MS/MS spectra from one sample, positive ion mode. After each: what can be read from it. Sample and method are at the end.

{"title": "F1", "precursor": 301.1652, "charge": "1+", "mass": [79.0538,93.0694,95.0841,121.1015,122.1039,125.0973,162.1342,181.1128,239.1612,240.1667], "relInt": [10,25,7,100,11,15,9,8,7,7], "label": ["C6H7+","C7H9+","","C9H13+","","C8H13O+","","","",""]}
Result: Composition C15H25O6+; not identified further. (p = 0.94). Elutes at 277 s.

{"title": "F2", "precursor": 404.2642, "charge": "1+", "mass": [149.1329,150.1365,189.1636,207.1791,209.1518,267.1955,269.1772,327.2171,329.1941,371.2557], "relInt": [69,19,72,35,18,54,21,100,20,21], "label": ["C11H17+","","C14H21+","","","C16H27O3+","C18H23NO+•","C18H31O5+ loss of C2H7NO2","",""]}
Result: Composition C20H38NO7+; not identified further. (p = 0.99). Elutes at 311 s.

{"title": "F3", "precursor": 959.6107, "charge": "1+", "mass": [308.2968,339.2908,340.2935,462.2964,480.3098,481.3089,482.3095,864.6228,865.6509,959.6084], "relInt": [7,54,16,13,100,31,7,4,5,9], "label": ["C20H38NO+","C21H39O3+","","C23H45NO6P+","","","","","","C46H93N2O14P2+ precursor"]}
Result: Composition C46H93N2O14P2+; not identified further. Likely class: Glycerophospholipids. (p = 0.97). Elutes at 355 s.

{"title": "F4", "precursor": 600.4309, "charge": "1+", "mass": [89.0601,133.0891,177.1118,213.1850,214.1897,297.2434,583.4070,597.3308,598.4436,600.4304], "relInt": [18,7,7,100,13,6,12,6,10,30], "label": ["C4H9O2+","","C8H17O4+","C13H25O2+","","C18H33O3+","C29H59O11+ loss of NH3","","","C29H62NO11+ precursor"]}
Result: Likely formula C29H58O11 ([M+NH4]+, ion C29H62NO11+). (p = 0.92). Elutes at 356 s.
Candidates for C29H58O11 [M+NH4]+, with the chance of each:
  CCCCCCCCCCC(=O)OCCOCCOCCOCCOCCOCCOCCOCCOCCO (in silico) 0.19
  none of these 0.81

{"title": "F5", "precursor": 295.2278, "charge": "1+", "mass": [95.0862,99.0803,121.0991,135.1167,149.1333,151.1139,179.1431,221.1490,277.2157,295.2253], "relInt": [19,25,30,55,22,18,71,19,100,41], "label": ["C7H11+","C6H11O+","","C10H15+","C11H17+","","C12H19O+","","C18H29O2+ loss of H2O","C18H31O3+ precursor"]}
Result: Composition C18H31O3+; not identified further. (p = 0.99). Elutes at 361 s.

{"title": "F6", "precursor": 816.5679, "charge": "1+", "mass": [171.1385,172.1423,199.1326,816.5688], "relInt": [100,13,2,39], "label": ["C10H19O2+","","","C40H82NO15+ precursor"]}
Result: Likely formula C40H78O15 ([M+NH4]+, ion C40H82NO15+). (p = 0.97). Elutes at 420 s.
Candidates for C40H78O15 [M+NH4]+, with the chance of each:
  CCCCCCCC(=O)OCCOCCOCCOCCOCCOCCOCCOCCOCCOCCOCCOCCOC(=O)CCCCCCC 0.43
  CCCCCCCCCC(=O)OCCOCCOCCOCCOCCOCCOCCOCCOCCOCCOCCOCCOC(=O)CCCCC 0.12
  CCCCC(CC)C(=O)OCCOCCOCCOCCOCCOCCOCCOCCOCCOCCOCCOCCOC(=O)C(CC)CCCC 0.11
  CCCCCCCC(=O)OCCOCCOCCOCCOCCOCCOCCOCCOCCOCCOCCOCCOC(=O)C(CC)CCCC 0.09
  none of these 0.25

{"title": "F7", "precursor": 327.2897, "charge": "1+", "mass": [81.0696,83.0863,97.1013,141.1277,253.2532,263.2400,281.2468,299.2586,300.2624,327.2905], "relInt": [7,6,6,23,17,17,17,100,22,13], "label": ["C6H9+","C6H11+","C7H13+","C9H17O+","C17H33O+ loss of C3H6O2","","C18H33O2+ loss of C2H6O","C18H35O3+ loss of C2H4","","C20H39O3+ precursor"]}
Result: Likely formula C20H38O3 ([M+H]+, ion C20H39O3+). Likely class: Fatty Acyls. (p = 0.98). Elutes at 465 s.
Candidates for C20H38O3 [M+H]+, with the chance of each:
  ethyl 10-oxooctadecanoate, CCCCCCCCC(=O)CCCCCCCCC(=O)OCC 0.25
  none of these 0.75

{"title": "F8", "precursor": 417.3357, "charge": "1+", "mass": [133.1059,151.0763,161.1335,191.1074,255.2132,273.2229,275.2328,309.2806,311.2877,417.3355], "relInt": [12,46,56,32,47,100,15,38,15,83], "label": ["","C9H11O2+","C12H17+","C12H15O2+","","C19H29O+","","C20H37O2+","","C27H45O3+ precursor"]}
Result: Composition C27H45O3+; not identified further. (p = 0.97). Elutes at 471 s.
Candidates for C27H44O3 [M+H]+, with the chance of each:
  Tigogenin, CC1CCC2(OC1)OC1CC3C4CCC5CC(O)CCC5(C)C4CCC3(C)C1C2C 0.26
  CC1CCC2(OC1)OC1CC3C4CCC5CCCCC5(C)C4CC(O)C3(C)C1C2C 0.14
  CC1CCC2(OC1)OC1CC3C4CCC5CCC(O)CC5(C)C4CCC3(C)C1C2C 0.11
  CC1CCC2(OC1)OC1CC3C4CCC5C(O)CCCC5(C)C4CCC3(C)C1C2C 0.04
  CC1COC2(CC3C(CC4C5CCC6CC(O)CCC6(C)C5CCC34C)O2)C(C)C1 0.03
  none of these 0.42

{"title": "F9", "precursor": 598.5782, "charge": "1+", "mass": [171.1371,199.1637,227.2013,280.2998,298.3110,562.5599,563.5650,564.5502,580.5722,581.5809], "relInt": [9,8,100,12,13,25,9,9,22,15], "label": ["","","C14H27O2+","C19H38N+","C19H40NO+","","","","",""]}
Result: Composition C37H76NO4+; not identified further. Likely class: Sphingolipids. (p = 0.94). Elutes at 552 s.

{"title": "F10", "precursor": 556.5300, "charge": "1+", "mass": [227.1998,252.2690,266.2858,268.2639,270.2794,284.2951,520.5098,538.5217,539.5223,556.5297], "relInt": [11,12,5,5,15,7,11,54,20,100], "label": ["C14H27O2+","C17H34N+","C18H36N+","C17H34NO+","C17H36NO+","C18H38NO+","C34H66NO2+ loss of 2 H2O","C34H68NO3+ loss of H2O","","C34H70NO4+ precursor"]}
Result: Likely formula C34H69NO4 ([M+H]+, ion C34H70NO4+). Likely class: Sphingolipids. (p = 0.95). Elutes at 557 s.

{"title": "F11", "precursor": 536.5025, "charge": "1+", "mass": [252.2674,262.2551,263.2592,264.2693,282.2803,283.2826,518.4898,519.4950,534.4890,536.5032], "relInt": [26,60,17,100,61,21,49,27,17,67], "label": ["","","","C18H34N+","C18H36NO+","","","","","C34H66NO3+ precursor"]}
Result: Lipid: Cer 34:2;O2 (C34H65NO3, [M+H]+). Elutes at 572 s.

{"title": "F12", "precursor": 566.5483, "charge": "1+", "mass": [264.2698,265.2729,266.2828,284.2975,310.3057,546.5206,548.5400,549.5480,563.3287,566.5546], "relInt": [51,34,29,26,16,58,52,26,16,100], "label": ["C18H34N+","","","","","","C36H70NO2+ loss of H2O","","","C36H72NO3+ precursor"]}
Result: [M+H]+ of Cer 18:1;O2/18:0, C36H71NO3 (rule-based lipid annotation). Elutes at 607 s.

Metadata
Species: Homo sapiens
Acquired on: maXis impact HD
Study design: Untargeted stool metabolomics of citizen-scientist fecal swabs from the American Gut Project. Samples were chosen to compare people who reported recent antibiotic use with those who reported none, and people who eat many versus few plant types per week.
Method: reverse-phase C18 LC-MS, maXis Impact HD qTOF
Material: stool (fecal swab)
Extract: 90% ethanol-water
Dataset: American Gut Phase 1 - Metabolomics
Tags: human, stool, fecal, metabolome
